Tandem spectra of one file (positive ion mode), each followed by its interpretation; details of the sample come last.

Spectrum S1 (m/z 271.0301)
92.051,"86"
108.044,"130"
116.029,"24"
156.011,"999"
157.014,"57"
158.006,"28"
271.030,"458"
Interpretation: C9H10N4O2S2, seen as [M+H]+. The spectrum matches sulfamethizole, Cc1nnc(NS(=O)(=O)c2ccc(N)cc2)s1 (MSI level 2). Compound class: Benzene and substituted derivatives. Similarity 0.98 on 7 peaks. Retention time: 2.2 min.
Annotated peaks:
  108.044 = C6H6NO+ (C3H5N3OS2 lost)
  156.011 = C6H6NO2S+ from *S(=O)(=O)c1ccc(N)cc1
  271.030 = C9H11N4O2S2+ precursor

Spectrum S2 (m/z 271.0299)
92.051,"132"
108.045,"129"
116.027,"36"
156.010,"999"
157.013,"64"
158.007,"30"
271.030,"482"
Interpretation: Neutral formula C9H10N4O2S2 ([M+H]+); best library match sulfamethizole, SMILES Cc1nnc(NS(=O)(=O)c2ccc(N)cc2)s1. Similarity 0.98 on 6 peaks. Retention time: 2.2 min.
Annotated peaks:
  92.051 = C6H6N+ from *c1ccc(N)cc1
  108.045 = C6H6NO+ (C3H5N3OS2 lost)
  116.027 = C3H6N3S+ (C6H5NO2S lost)
  271.030 = C9H11N4O2S2+ precursor

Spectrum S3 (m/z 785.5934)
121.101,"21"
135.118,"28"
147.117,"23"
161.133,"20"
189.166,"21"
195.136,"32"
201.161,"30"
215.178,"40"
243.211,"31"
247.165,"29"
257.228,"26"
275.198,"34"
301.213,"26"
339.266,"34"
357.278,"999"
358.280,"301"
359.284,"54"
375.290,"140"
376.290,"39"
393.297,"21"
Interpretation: Ion formula C48H81O8+; adduct and structure open. Class: Steroids and steroid derivatives. Retention time: 5.2 min.
Structure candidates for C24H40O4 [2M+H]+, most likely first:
  ChenoDeoxyCholic acid, CC(CCC(=O)O)C1CCC2C3C(O)CC4CC(O)CCC4(C)C3CCC12C: 0.30
  Hyodeoxycholic acid, CC(CCC(=O)O)C1CCC2C3CC(O)C4CC(O)CCC4(C)C3CCC12C: 0.06
  other: 0.64
Annotated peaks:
  215.178 = C16H23+
  357.278 = C24H37O2+
  375.290 = C24H39O3+

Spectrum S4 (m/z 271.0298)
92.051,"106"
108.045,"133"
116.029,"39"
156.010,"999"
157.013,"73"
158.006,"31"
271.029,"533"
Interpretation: Putatively sulfamethizole (C9H10N4O2S2, [M+H]+): Cc1nnc(NS(=O)(=O)c2ccc(N)cc2)s1. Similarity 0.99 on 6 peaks. Retention time: 2.2 min.
Annotated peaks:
  92.051 = C6H6N+ from *c1ccc(N)cc1
  108.045 = C6H6NO+ (C3H5N3OS2 lost)
  271.029 = C9H11N4O2S2+ precursor

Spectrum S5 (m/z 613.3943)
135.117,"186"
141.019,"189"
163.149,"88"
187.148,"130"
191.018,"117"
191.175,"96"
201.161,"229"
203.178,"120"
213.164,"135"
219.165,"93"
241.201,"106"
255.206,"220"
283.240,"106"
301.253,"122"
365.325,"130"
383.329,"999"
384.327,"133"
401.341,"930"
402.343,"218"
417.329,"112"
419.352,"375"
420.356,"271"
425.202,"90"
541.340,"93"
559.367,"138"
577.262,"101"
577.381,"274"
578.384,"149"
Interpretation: Ion formula C33H57O10+; adduct and structure open. Class: Steroids and steroid derivatives. Retention time: 4.6 min.
Annotated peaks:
  135.117 = C10H15+
  141.019 = C6H5O4+
  163.149 = C12H19+
  187.148 = C14H19+
  191.018 = C6H7O7+
  213.164 = C16H21+
  283.240 = C21H31+
  301.253 = C21H33O+
  383.329 = C27H43O+
  401.341 = C27H45O2+
  419.352 = C27H47O3+ (C6H10O7 lost)
  541.340 = C29H49O9+ (C4H8O lost)
  559.367 = C33H51O7+ (3 H2O lost)

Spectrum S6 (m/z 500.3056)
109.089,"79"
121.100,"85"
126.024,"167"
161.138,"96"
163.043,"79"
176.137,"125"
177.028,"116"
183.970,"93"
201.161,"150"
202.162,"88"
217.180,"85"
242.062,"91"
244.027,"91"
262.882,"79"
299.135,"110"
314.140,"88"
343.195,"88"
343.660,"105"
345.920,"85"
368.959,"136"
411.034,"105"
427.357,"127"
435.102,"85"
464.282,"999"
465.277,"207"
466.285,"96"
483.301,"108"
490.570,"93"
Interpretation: Ion formula C26H46NO6S+; adduct and structure open. Retention time: 4.2 min.
Annotated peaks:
  163.043 = C6H11O3S+
  202.162 = C11H24NS+
  217.180 = C12H25O3+
  244.027 = C9H10NO5S+
  314.140 = C15H24NO4S+ (C11H22O2 lost)
  343.195 = C18H31O4S+ (C8H15NO2 lost)
  464.282 = C26H42NO4S+ (2 H2O lost)

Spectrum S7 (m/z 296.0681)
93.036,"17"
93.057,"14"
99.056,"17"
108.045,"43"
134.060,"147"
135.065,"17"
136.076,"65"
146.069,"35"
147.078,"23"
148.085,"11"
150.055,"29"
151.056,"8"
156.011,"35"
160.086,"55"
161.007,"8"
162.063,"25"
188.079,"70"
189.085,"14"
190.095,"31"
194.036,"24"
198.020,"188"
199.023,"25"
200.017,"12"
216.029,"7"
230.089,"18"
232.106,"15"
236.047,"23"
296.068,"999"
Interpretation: C12H13N3O4S, seen as [M+H]+. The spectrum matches Acetyl-sulfamethoxazole, CC(=O)Nc1ccc(S(=O)(=O)Nc2cc(C)on2)cc1 (MSI level 2). Retention time: 3.0 min.
Annotated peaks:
  93.036 = C3H9OS+
  99.056 = C4H7N2O+ from *Nc1cc(C)on1
  108.045 = C6H6NO+ (C6H8N2O3S lost)
  134.060 = C8H8NO+ from *c1ccc(NC(C)=O)cc1
  136.076 = C8H10NO+ from *c1ccc(NC(C)=O)cc1
  150.055 = C8H8NO2+ (C4H6N2O2S lost)
  156.011 = C6H6NO2S+ (C6H8N2O2 lost)
  160.086 = C9H10N3+ (C3H4O4S lost)
  200.017 = C11H6NOS+ (CH8N2O3 lost)
  216.029 = C11H6NO4+ (CH8N2S lost)
  296.068 = C12H14N3O4S+ precursor

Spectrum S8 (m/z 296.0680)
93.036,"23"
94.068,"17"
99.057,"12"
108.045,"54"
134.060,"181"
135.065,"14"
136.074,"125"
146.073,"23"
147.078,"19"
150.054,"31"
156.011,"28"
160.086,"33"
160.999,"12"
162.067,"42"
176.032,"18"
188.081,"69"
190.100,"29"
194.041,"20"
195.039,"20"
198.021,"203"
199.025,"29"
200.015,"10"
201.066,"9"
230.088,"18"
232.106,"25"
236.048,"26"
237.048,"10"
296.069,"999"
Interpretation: Putatively Acetyl-sulfamethoxazole (C12H13N3O4S, [M+H]+): CC(=O)Nc1ccc(S(=O)(=O)Nc2cc(C)on2)cc1. Retention time: 3.0 min.
Annotated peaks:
  108.045 = C6H6NO+ (C6H8N2O3S lost)
  134.060 = C8H8NO+ from *c1ccc(NC(C)=O)cc1
  150.054 = C8H8NO2+ (C4H6N2O2S lost)
  156.011 = C6H6NO2S+ (C6H8N2O2 lost)
  160.086 = C9H10N3+ (C3H4O4S lost)
  162.067 = C8H8N3O+ (C4H6O3S lost)
  188.081 = C10H10N3O+ (C2H4O3S lost)
  195.039 = C8H7N2O4+ (C4H7NS lost)
  198.021 = C8H8NO3S+ from *S(=O)(=O)c1ccc(NC(C)=O)cc1
  200.015 = C11H6NOS+ (CH8N2O3 lost)
  201.066 = C11H9N2O2+ (CH5NO2S lost)
  232.106 = C12H14N3O2+ (O2S lost)
  236.048 = C10H10N3O2S+ (C2H4O2 lost)
  296.069 = C12H14N3O4S+ precursor

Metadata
Species: Homo sapiens
Instrument: impact
Preparation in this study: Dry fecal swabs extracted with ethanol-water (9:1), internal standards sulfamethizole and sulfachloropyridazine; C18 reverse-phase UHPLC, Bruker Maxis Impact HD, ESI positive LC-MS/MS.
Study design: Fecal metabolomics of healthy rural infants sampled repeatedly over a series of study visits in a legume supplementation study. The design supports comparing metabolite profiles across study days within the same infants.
Run details: extract: ethanol-water (9:1); method: C18 reverse phase, ESI positive, Maxis Impact HD; clinical group: healthy; time: day 0; material: feces
Title: Malawi Legume Study
